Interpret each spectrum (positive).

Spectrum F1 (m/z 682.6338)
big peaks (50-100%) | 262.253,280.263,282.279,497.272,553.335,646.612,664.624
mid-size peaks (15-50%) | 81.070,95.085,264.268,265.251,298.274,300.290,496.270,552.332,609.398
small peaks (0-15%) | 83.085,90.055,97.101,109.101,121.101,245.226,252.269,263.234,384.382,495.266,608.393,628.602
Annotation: C42H84NO5+; most likely C42H83NO5 as [M+H]+. No structure assigned. Likely class: Sphingolipids. RT = 436 s Energy setting: 30.
Assigned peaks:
  664.624 C42H82NO4+
  646.612 C42H80NO3+
  628.602 C42H78NO2+
  300.290 C18H38NO2+
  298.274 C18H36NO2+
  282.279 C18H36NO+
  280.263 C18H34NO+
  264.268 C18H34N+
  262.253 C18H32N+
  252.269 C17H34N+
  245.226 C18H29+
  121.101 C9H13+
  109.101 C8H13+
  97.101 C7H13+
  95.085 C7H11+
  90.055 C3H8NO2+
  83.085 C6H11+
  81.070 C6H9+

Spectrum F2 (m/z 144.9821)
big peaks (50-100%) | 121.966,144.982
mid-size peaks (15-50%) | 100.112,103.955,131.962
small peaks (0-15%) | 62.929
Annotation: No confident match or formula. RT = 434 s Energy setting: 30.

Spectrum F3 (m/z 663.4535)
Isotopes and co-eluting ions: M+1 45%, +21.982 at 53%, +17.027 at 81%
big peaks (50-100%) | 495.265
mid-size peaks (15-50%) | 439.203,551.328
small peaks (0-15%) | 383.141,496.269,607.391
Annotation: Tris(2,4-di-tert-butylphenyl)phosphate, C42H63O4P, [M+H]+, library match (level 2). SMILES CC(C)(C)c1ccc(OP(=O)(Oc2ccc(C(C)(C)C)cc2C(C)(C)C)Oc2ccc(C(C)(C)C)cc2C(C)(C)C)c(C(C)(C)C)c1. (Organic acids and derivatives / Organic phosphoric acids and derivatives). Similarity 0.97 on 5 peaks. RT = 434 s Energy setting: 30.
Assigned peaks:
  607.391 C38H56O4P+
  551.328 C34H48O4P+
  495.265 C30H40O4P+
  439.203 C26H32O4P+
  383.141 C22H24O4P+

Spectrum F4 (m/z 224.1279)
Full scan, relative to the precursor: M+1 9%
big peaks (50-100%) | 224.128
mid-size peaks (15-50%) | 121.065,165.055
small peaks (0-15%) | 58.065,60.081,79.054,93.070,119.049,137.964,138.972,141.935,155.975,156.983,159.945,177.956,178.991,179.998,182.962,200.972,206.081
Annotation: The ion is C12H18NO3+. RT = 434 s Energy setting: 30.
Assigned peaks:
  224.128 precursor
  165.055 C9H9O3+
  121.065 C8H9O+
  93.070 C7H9+
  79.054 C6H7+
  60.081 C3H10N+
  58.065 C3H8N+

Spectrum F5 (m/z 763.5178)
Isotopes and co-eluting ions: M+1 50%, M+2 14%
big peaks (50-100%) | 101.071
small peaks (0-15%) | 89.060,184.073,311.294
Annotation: Unassigned. RT = 437 s Energy setting: 30.

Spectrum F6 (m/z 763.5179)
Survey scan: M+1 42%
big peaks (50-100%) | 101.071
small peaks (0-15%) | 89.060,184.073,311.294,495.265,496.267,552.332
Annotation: Unknown. RT = 433 s Energy setting: 30.

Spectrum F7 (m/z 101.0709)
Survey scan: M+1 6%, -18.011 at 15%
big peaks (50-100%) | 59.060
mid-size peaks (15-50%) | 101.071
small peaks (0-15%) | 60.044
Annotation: C4H9N2O+; most likely C4H8N2O as [M+H]+. No structure assigned. Likely class: Carboxylic acids and derivatives. RT = 436 s Energy setting: 30.
Assigned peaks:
  101.071 precursor
  60.044 C2H6NO+
  59.060 C2H7N2+

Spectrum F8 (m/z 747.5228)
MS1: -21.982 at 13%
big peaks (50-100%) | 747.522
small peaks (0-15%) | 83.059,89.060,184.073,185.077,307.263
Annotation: Not annotated. RT = 438 s Energy setting: 30.

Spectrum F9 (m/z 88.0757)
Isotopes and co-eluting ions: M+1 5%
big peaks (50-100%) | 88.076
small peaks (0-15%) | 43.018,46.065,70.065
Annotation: C4H10NO+; most likely C4H9NO as [M+H]+. No structure assigned. RT = 436 s Energy setting: 30.
Assigned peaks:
  88.076 precursor
  70.065 C4H8N+
  46.065 C2H8N+
  43.018 C2H3O+
Candidates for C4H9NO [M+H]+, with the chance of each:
  Dimethylacetamide, CC(=O)N(C)C, p=0.37
  N-ethylacetamide, CCNC(C)=O, p=0.11
  something else, p=0.52

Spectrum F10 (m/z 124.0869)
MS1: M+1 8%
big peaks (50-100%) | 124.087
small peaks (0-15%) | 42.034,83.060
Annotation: The ion is C6H10N3+. RT = 434 s Energy setting: 30.
Assigned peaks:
  124.087 precursor
  83.060 C4H7N2+
  42.034 C2H4N+

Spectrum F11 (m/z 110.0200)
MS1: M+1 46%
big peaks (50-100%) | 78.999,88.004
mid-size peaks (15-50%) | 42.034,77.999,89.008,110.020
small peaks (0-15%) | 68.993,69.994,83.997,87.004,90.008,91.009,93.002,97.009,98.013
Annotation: Unknown. RT = 437 s Energy setting: 30.

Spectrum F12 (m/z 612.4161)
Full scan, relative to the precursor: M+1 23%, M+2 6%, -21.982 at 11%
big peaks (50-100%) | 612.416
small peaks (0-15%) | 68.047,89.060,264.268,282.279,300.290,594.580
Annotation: No annotation. RT = 432 s Energy setting: 30.

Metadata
Source: Lacticaseibacillus casei
Mass spectrometer: Thermo Orbitrap Exploris 120
Run details: medium: MRS; material: bacterial cells; genotype: evolved strain; treatment: hydrogen peroxide oxidative stress; dose: 1.5 mM; time: 2 hours; method: positive ion mode, reversed phase
Title: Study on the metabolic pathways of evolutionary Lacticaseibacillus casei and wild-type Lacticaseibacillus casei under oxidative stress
